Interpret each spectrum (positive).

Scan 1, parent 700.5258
184.072 (100), 337.273 (54, C21H37O3+), 339.286 (21), 338.279 (12), 279.269 (12, C19H35O+), 311.266 (12), 340.285 (10, C20H38NO3+), 97.103 (10), 163.112 (9, C11H15O+), 559.511 (8, C37H67O3+ loss of C2H8NO4P), 563.582 (8), 284.914 (8), 365.279 (8, C19H42O4P+), 479.026 (8)
Call: Best ion formula, uncertain: C39H75NO7P+. Likely class: Glycerophospholipids. RT 530 s.

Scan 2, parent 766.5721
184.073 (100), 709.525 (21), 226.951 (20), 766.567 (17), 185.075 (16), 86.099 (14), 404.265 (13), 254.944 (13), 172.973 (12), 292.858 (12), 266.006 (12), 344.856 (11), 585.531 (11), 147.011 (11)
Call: Level 3: PC O-36:5 | C44H80NO7P | [M+H]+. RT 710 s.

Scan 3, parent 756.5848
184.074 (100), 339.288 (15, C21H39O3+), 337.268 (12), 185.076 (8), 616.575 (8, C37H79NO3P+ loss of C6H4O4), 338.275 (7), 611.536 (6, C41H71O3+ loss of C2H12NO4P), 164.008 (5), 45.976 (5), 424.917 (5), 363.300 (5, C20H44O3P+), 336.333 (4), 341.303 (4, C21H41O3+), 86.094 (4)
Call: Precursor ion composition C43H83NO7P+; no structure assigned. RT 455 s.

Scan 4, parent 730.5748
339.288 (100, C21H39O3+), 184.073 (59), 340.293 (17), 392.286 (16), 367.314 (14), 177.168 (12), 339.252 (10, C20H35O4+), 183.877 (8), 393.294 (8), 107.084 (8), 307.300 (8, C21H39O+), 183.918 (6), 304.063 (6), 341.289 (6)
Call: The ion is C41H81NO7P+. Likely class: Glycerophospholipids. RT 460 s.

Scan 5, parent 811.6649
184.073 (100), 207.997 (13), 627.528 (11), 764.183 (9), 125.000 (9, C2H6O4P+), 331.176 (9, C15H28N2O4P+), 154.058 (8), 454.229 (8), 534.775 (8), 185.235 (7), 274.083 (7, C11H17NO5P+), 246.049 (7), 204.084 (7), 340.307 (7)
Call: sphingomyelin; SM 42:3;O2; C47H91N2O6P; [M+H]+. RT 410 s.

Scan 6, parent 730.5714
184.072 (100), 339.287 (80, C21H39O3+), 340.288 (34), 392.291 (26, C20H43NO4P+), 589.554 (18, C39H73O3+ loss of C2H8NO4P), 591.571 (16, C39H75O3+ loss of C2H6NO4P), 337.269 (13), 216.925 (11), 307.292 (10), 185.076 (10), 226.951 (10), 247.242 (10, C18H31+), 341.294 (9), 124.998 (8)
Call: The ion is C41H81NO7P+. Likely class: Glycerophospholipids. RT 794 s.

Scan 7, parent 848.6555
184.073 (100), 808.000 (21), 790.584 (19, C47H83O7P+•), 168.031 (17), 607.629 (17), 57.001 (16), 341.299 (16), 184.107 (16), 117.088 (14), 189.160 (14), 794.595 (14, C50H83O5P+•), 86.097 (13, C5H12N+), 768.576 (12), 155.027 (12)
Call: [M+H]+ of PC O-42:6, C50H90NO7P (rule-based lipid annotation). RT 476 s.

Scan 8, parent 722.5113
184.073 (100), 216.923 (18), 158.961 (15), 685.431 (14), 226.948 (11), 363.292 (11, C26H37N+•), 551.333 (11, C30H50NO6P+•), 461.133 (11), 208.887 (10), 334.885 (10), 343.131 (10), 87.042 (10), 310.871 (10), 548.173 (10)
Call: Best ion formula, uncertain: C41H73NO7P+. Likely class: Glycerophospholipids. RT 757 s.

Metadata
MS platform: maXis
Run details: method: C18 reversed-phase, positive ESI, maXis qTOF; run type: pooled QC
Project: Cross Sectional CF Sputum Samples
